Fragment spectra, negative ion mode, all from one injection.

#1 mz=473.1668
57.0347 : 0.01
59.0139 : 0.12 "C2H3O2-"
71.0140 : 0.04
72.9931 : 0.02
73.0295 : 0.02
75.0088 : 0.04
85.0297 : 0.02
87.0088 : 0.03
89.0245 : 0.02
101.0244 : 0.03
105.0195 : 1.00 "C3H5O4-"
106.0230 : 0.01
109.0658 : 0.01
113.0244 : 0.05 "C5H5O3-"
120.9970 : 0.01
133.1025 : 0.01
135.0089 : 0.01
135.0454 : 0.02
135.1183 : 0.07 "C10H15-"
159.1180 : 0.02
161.0452 : 0.01
161.0977 : 0.04
167.0350 : 0.02
177.1289 : 0.01
179.0353 : 0.01
179.1080 : 0.30 "C11H15O2-"
180.1114 : 0.01
223.0777 : 0.01
223.0977 : 0.14 "C12H15O4-"
265.1096 : 0.01
267.1242 : 0.01
311.1141 : 0.36 "C15H19O7-"
312.1187 : 0.02
341.1966 : 0.01
413.1459 : 0.01
473.1662 : 0.08 "C21H29O12- (precursor)"
Best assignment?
C21H29O12-; most likely C21H30O12 as [M-H]-. No structure assigned. CE 27.5.

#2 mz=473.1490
59.0138 : 0.11 "C2H3O2-"
71.0138 : 0.03
73.0296 : 0.04 "C3H5O2-"
74.0246 : 0.02
87.0088 : 0.08 "C3H3O3-"
89.0246 : 0.04 "C3H5O3-"
101.0244 : 0.02
107.0503 : 0.03
113.0244 : 0.02
120.9967 : 0.42 "C3H5O3S-"
134.0378 : 0.05
135.0455 : 0.06 "C8H7O2-"
135.0816 : 0.02
137.0243 : 0.02
146.0377 : 0.03
149.0090 : 0.03
153.0922 : 0.82 "C9H13O2-"
154.0963 : 0.02
159.0453 : 0.03
161.0241 : 0.05 "C9H5O3-"
171.0813 : 0.03
174.0686 : 0.52 "C11H10O2-•"
175.0732 : 0.02
179.0353 : 0.05 "C9H7O4-"
189.0922 : 1.00 "C12H13O2-"
190.0957 : 0.04
197.0820 : 0.63 "C10H13O4-"
198.0855 : 0.02
223.0796 : 0.18 "C12H15O2S-"
229.0868 : 0.02
273.0768 : 0.08 "C15H13O5-"
311.0955 : 0.05 "C15H19O5S-"
312.0878 : 0.05
385.1327 : 0.03
413.2167 : 0.02
473.1494 : 0.46 "C21H29O10S- (precursor)"
Best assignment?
Ion C21H29O10S-; neutral C21H30O10S, RDBE 7; structure open. CE 27.5.

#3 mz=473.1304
59.0139 : 0.20 "C2H3O2-"
71.0139 : 0.16 "C3H3O2-"
83.0140 : 0.03
89.0245 : 0.19 "C3H5O3-"
97.0298 : 0.04
99.0089 : 0.04 "C4H3O3-"
101.0246 : 0.04
109.0296 : 0.42 "C6H5O2-"
111.0089 : 0.24 "C5H3O3-"
125.0246 : 0.08 "C6H5O3-"
135.0454 : 0.30 "C8H7O2-"
146.0376 : 0.16 "C9H6O2-•"
147.0454 : 0.06 "C9H7O2-"
149.0610 : 0.07 "C9H9O2-"
161.0247 : 0.04
161.0596 : 0.04
162.0325 : 0.05
163.0404 : 0.04
164.0479 : 0.08
165.0558 : 0.05 "C9H9O3-"
175.0401 : 0.04 "C10H7O3-"
177.0559 : 0.34 "C10H9O3-"
179.0355 : 0.08 "C9H7O4-"
179.0714 : 0.11 "C10H11O3-"
189.0559 : 0.03
219.0306 : 0.07 "C11H7O5-"
219.0662 : 0.08 "C12H11O4-"
221.0457 : 1.00 "C11H9O5-"
222.0484 : 0.04
233.0663 : 0.09 "C9H13O7-"
263.0562 : 0.04
293.0889 : 0.04
311.0774 : 0.94 "C14H15O8-"
312.0807 : 0.06
383.0991 : 0.06 "C17H19O10- (C3H6O3 lost)"
473.1300 : 0.26 "C20H25O13- (precursor)"
Best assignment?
C20H25O13-; most likely C20H26O13 as [M-H]-. No structure assigned. CE 27.5.

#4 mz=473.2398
59.0138 : 1.00 "C2H3O2-"
61.9883 : 0.04
71.0138 : 0.02
89.0246 : 0.01
101.0246 : 0.02
113.0246 : 0.01
133.0299 : 0.01
153.0922 : 0.02
179.1083 : 0.01
197.0830 : 0.01
227.0354 : 0.01
255.0302 : 0.02
284.0336 : 0.01
Identity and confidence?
Best ion formula, uncertain: C23H37O10-. CE 27.5.

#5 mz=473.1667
59.0139 : 0.05 "C2H3O2-"
71.0139 : 0.02
78.9592 : 0.01
79.0555 : 0.03
84.9515 : 0.03
87.0089 : 0.36 "C3H3O3-"
89.0245 : 0.01
105.0347 : 0.05 "C7H5O-"
121.0662 : 0.02
123.0454 : 0.16 "C7H7O2-"
128.0357 : 0.02
133.0300 : 0.01
134.0375 : 0.02
135.0456 : 0.04
147.0454 : 0.02
149.0094 : 0.06 "C4H5O6-"
149.0245 : 0.11 "C8H5O3-"
161.0246 : 0.01
162.0325 : 0.05
165.0558 : 1.00 "C9H9O3-"
166.0592 : 0.04
167.0348 : 0.01
177.0560 : 0.06 "C10H9O3-"
179.0352 : 0.04
193.0505 : 0.02
473.1666 : 0.04 "C21H29O12- (precursor)"
Identity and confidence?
Ion formula C21H29O12-; adduct and structure open. CE 27.5.

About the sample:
Source given for the study: Clematis chinensis
MS platform: Q Exactive
Title: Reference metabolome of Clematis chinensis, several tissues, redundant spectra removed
